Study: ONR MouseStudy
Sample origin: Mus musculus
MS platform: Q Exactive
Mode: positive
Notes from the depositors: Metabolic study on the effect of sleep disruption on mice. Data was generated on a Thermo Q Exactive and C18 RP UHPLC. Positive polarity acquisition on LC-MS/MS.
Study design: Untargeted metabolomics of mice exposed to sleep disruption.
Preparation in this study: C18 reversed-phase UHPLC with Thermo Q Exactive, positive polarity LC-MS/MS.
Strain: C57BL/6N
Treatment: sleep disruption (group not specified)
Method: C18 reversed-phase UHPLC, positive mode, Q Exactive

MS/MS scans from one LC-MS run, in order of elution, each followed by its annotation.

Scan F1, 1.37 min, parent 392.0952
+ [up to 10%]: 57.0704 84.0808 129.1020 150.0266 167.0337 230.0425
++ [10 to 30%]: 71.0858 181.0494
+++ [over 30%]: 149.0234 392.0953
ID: Likely formula C16H19NO9 ([M+Na]+, ion C16H19NNaO9+). Another ion of the same compound would help confirm this. (p = 0.92).
Peak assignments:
  392.0953: C16H19NNaO9+ (precursor)
  230.0425: C10H9NNaO4+
  181.0494: C9H9O4+
  167.0337: C8H7O4+
  149.0234: C8H5O3+
  84.0808: C5H10N+
  71.0858: C5H11+
  57.0704: C4H9+

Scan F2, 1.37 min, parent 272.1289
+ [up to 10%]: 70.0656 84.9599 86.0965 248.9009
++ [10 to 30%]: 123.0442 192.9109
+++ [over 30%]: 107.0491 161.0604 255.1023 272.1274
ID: Composition C16H18NO3+; not identified further. (p = 1.00).
Peak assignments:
  272.1274: C16H18NO3+ (precursor)
  255.1023: C16H15O3+
  161.0604: C10H9O2+
  123.0442: C7H7O2+
  107.0491: C7H7O+
  86.0965: C5H12N+
  70.0656: C4H8N+

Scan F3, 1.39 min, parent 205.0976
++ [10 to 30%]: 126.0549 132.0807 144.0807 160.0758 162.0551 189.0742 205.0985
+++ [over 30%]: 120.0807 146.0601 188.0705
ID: Composition C11H13N2O2+; not identified further. (p = 1.00).
Chance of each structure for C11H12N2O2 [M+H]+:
  O=C1CNC(=O)C(Cc2ccccc2)N1 (0.10)
  not listed (0.90)
Peak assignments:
  205.0985: C11H13N2O2+ (precursor)
  188.0705: C11H10NO2+
  162.0551: C9H8NO2+
  160.0758: C10H10NO+
  146.0601: C9H8NO+
  144.0807: C10H10N+
  132.0807: C9H10N+
  126.0549: C6H8NO2+
  120.0807: C8H10N+

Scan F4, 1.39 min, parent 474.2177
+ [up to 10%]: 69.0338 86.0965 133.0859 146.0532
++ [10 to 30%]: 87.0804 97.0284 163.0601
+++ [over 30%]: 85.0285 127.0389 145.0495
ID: Likely formula C18H32O13 ([M+NH4]+, ion C18H36NO13+). Class: Fatty Acyls. (p = 0.99).
Peak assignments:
  163.0601: C6H11O5+
  145.0495: C6H9O4+
  133.0859: C6H13O3+
  127.0389: C6H7O3+
  97.0284: C5H5O2+
  87.0804: C5H11O+
  85.0285: C4H5O2+
  69.0338: C4H5O+

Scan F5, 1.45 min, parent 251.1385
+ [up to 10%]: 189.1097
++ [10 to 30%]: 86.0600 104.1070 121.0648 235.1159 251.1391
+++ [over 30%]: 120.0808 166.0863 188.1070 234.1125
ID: Likely formula C13H18N2O3 ([M+H]+, ion C13H19N2O3+). Class: Carboxylic acids and derivatives. (p = 0.93).
Chance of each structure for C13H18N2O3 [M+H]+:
  2-(4-aminobutanoylamino)-3-phenylpropanoic acid, NCCCC(=O)NC(Cc1ccccc1)C(=O)O (in silico) (0.21)
  not listed (0.79)
Peak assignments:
  251.1391: C13H19N2O3+ (precursor)
  234.1125: C13H16NO3+
  188.1070: C12H14NO+
  166.0863: C9H12NO2+
  121.0648: C8H9O+
  120.0808: C8H10N+
  104.1070: C5H14NO+
  86.0600: C4H8NO+

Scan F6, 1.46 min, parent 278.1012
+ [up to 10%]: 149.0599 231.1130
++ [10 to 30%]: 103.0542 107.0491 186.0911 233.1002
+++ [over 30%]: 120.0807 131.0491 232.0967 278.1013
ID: Likely formula C14H15NO5 ([M+H]+, ion C14H16NO5+). Class: Carboxylic acids and derivatives. (p = 0.96).
Chance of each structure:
  O=C(O)C1CCC(=O)N1C(Cc1ccccc1)C(=O)O as [M+H]+ (in silico) (0.15)
  O=C(O)C1CC(=O)N(C(Cc2ccccc2)C(=O)O)C1 as [M+H]+ (0.08)
  2-[[(1R)-1-carboxy-2-phenylethyl]amino]pentanedioic acid, O=C(O)CCC(NC(Cc1ccccc1)C(=O)O)C(=O)O as [M+H-H2O]+ (0.03)
  not listed (0.74)
Peak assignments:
  278.1013: C14H16NO5+ (precursor)
  232.0967: C13H14NO3+
  186.0911: C12H12NO+
  149.0599: C9H9O2+
  131.0491: C9H7O+
  120.0807: C8H10N+
  107.0491: C7H7O+
  103.0542: C8H7+

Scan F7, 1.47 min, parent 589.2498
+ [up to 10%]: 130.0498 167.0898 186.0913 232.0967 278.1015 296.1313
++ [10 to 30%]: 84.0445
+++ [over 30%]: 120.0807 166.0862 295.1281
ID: Composition C28H37N4O10+; not identified further. Class: Carboxylic acids and derivatives. (p = 1.00).
Peak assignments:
  295.1281: C14H19N2O5+
  278.1015: C14H16NO5+
  232.0967: C13H14NO3+
  186.0913: C12H12NO+
  166.0862: C9H12NO2+
  130.0498: C5H8NO3+
  120.0807: C8H10N+
  84.0445: C4H6NO+

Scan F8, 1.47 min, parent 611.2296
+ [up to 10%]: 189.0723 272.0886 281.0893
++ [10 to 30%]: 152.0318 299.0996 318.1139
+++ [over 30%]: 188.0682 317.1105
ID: Composition C28H36N4NaO10+; not identified further. Class: Carboxylic acids and derivatives. (p = 0.98).
Peak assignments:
  188.0682: C9H11NNaO2+
  152.0318: C5H7NNaO3+
